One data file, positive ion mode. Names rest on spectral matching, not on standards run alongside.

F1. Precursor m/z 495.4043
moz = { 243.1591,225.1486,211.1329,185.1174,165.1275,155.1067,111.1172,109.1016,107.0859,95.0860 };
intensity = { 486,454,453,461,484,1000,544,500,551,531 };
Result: C30H55O5+; most likely C30H54O5 as [M+H]+. No structure assigned. tR 740 s.
Annotated peaks: 243.1591 = C13H23O4+; 225.1486 = C13H21O3+; 211.1329 = C12H19O3+; 185.1174 = C10H17O3+; 165.1275 = C11H17O+; 155.1067 = C9H15O2+; 111.1172 = C8H15+; 109.1016 = C8H13+; 107.0859 = C8H11+; 95.0860 = C7H11+

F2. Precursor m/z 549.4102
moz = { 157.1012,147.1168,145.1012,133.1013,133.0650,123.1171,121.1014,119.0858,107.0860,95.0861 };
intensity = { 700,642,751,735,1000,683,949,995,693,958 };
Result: Ion formula probably C40H53O+. tR 741 s.
Annotated peaks: 157.1012 = C12H13+; 147.1168 = C11H15+; 145.1012 = C11H13+; 133.1013 = C10H13+; 133.0650 = C9H9O+; 123.1171 = C9H15+; 121.1014 = C9H13+; 119.0858 = C9H11+; 107.0860 = C8H11+; 95.0861 = C7H11+

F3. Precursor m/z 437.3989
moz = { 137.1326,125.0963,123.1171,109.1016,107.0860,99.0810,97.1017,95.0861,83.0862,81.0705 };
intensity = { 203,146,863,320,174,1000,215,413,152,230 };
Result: Ion formula C28H53O3+; adduct and structure open. tR 742 s.
Annotated peaks: 137.1326 = C10H17+; 125.0963 = C8H13O+; 123.1171 = C9H15+; 109.1016 = C8H13+; 107.0860 = C8H11+; 99.0810 = C6H11O+; 97.1017 = C7H13+; 95.0861 = C7H11+; 83.0862 = C6H11+; 81.0705 = C6H9+

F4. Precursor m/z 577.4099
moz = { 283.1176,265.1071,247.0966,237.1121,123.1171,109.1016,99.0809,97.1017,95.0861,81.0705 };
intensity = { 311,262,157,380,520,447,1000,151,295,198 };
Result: C34H57O7+; most likely C34H56O7 as [M+H]+. No structure assigned. tR 743 s.
Annotated peaks: 283.1176 = C14H19O6+; 265.1071 = C14H17O5+; 247.0966 = C14H15O4+; 237.1121 = C13H17O4+; 123.1171 = C9H15+; 109.1016 = C8H13+; 99.0809 = C6H11O+; 97.1017 = C7H13+; 95.0861 = C7H11+; 81.0705 = C6H9+

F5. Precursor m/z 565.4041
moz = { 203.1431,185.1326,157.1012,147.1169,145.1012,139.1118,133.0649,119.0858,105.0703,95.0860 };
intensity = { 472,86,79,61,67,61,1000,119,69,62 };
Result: Canthaxanthin (Euglenanone), C40H52O2, [M+H]+, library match (level 2). SMILES C1CC(=O)C(C)=C(C=CC(C)=CC=CC(C)=CC=CC=C(C)C=CC=C(C)C=CC2=C(C)C(=O)CCC2(C)C)C1(C)C. tR 745 s.
Annotated peaks: 203.1431 = C14H19O+ (piece *C=C(C)C=CC1=C(C)C(=O)CCC1(C)C); 185.1326 = C14H17+; 157.1012 = C12H13+; 147.1169 = C11H15+; 145.1012 = C11H13+; 139.1118 = C9H15O+ (piece *C1=C(C)C(=O)CCC1(C)C); 133.0649 = C9H9O+; 119.0858 = C9H11+; 105.0703 = C8H9+; 95.0860 = C7H11+

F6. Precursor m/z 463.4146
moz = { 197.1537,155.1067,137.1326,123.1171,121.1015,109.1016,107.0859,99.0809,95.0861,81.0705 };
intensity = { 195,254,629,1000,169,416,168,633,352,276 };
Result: Ion formula C30H55O3+; adduct and structure open. tR 746 s.
Annotated peaks: 197.1537 = C12H21O2+; 155.1067 = C9H15O2+; 137.1326 = C10H17+; 123.1171 = C9H15+; 121.1015 = C9H13+; 109.1016 = C8H13+; 107.0859 = C8H11+; 99.0809 = C6H11O+; 95.0861 = C7H11+; 81.0705 = C6H9+

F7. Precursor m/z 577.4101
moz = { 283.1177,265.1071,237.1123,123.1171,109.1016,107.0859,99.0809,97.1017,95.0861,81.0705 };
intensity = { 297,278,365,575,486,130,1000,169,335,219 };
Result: C34H57O7+; most likely C34H56O7 as [M+H]+. No structure assigned. tR 749 s.
Annotated peaks: 283.1177 = C14H19O6+; 265.1071 = C14H17O5+; 237.1123 = C13H17O4+; 123.1171 = C9H15+; 109.1016 = C8H13+; 107.0859 = C8H11+; 99.0809 = C6H11O+; 97.1017 = C7H13+; 95.0861 = C7H11+; 81.0705 = C6H9+

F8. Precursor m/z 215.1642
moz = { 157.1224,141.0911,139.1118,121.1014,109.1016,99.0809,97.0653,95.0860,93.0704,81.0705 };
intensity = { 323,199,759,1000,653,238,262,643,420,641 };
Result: Ion formula C12H23O3+; adduct and structure open. tR 749 s.
Annotated peaks: 157.1224 = C9H17O2+ loss of C3H6O; 141.0911 = C8H13O2+ loss of C4H10O; 139.1118 = C9H15O+ loss of C3H8O2; 121.1014 = C9H13+ loss of C3H10O3; 109.1016 = C8H13+ loss of C4H10O3; 99.0809 = C6H11O+ loss of C6H12O2; 97.0653 = C6H9O+ loss of C6H14O2; 95.0860 = C7H11+ loss of C5H12O3; 93.0704 = C7H9+ loss of C5H14O3; 81.0705 = C6H9+ loss of C6H14O3

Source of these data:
Source given for the study: environmental samples
Instrument: Q Exactive
Preparation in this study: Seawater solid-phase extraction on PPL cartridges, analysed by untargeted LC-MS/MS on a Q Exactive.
Extract: PPL solid-phase extraction
Material: coastal sea water DOM
Study: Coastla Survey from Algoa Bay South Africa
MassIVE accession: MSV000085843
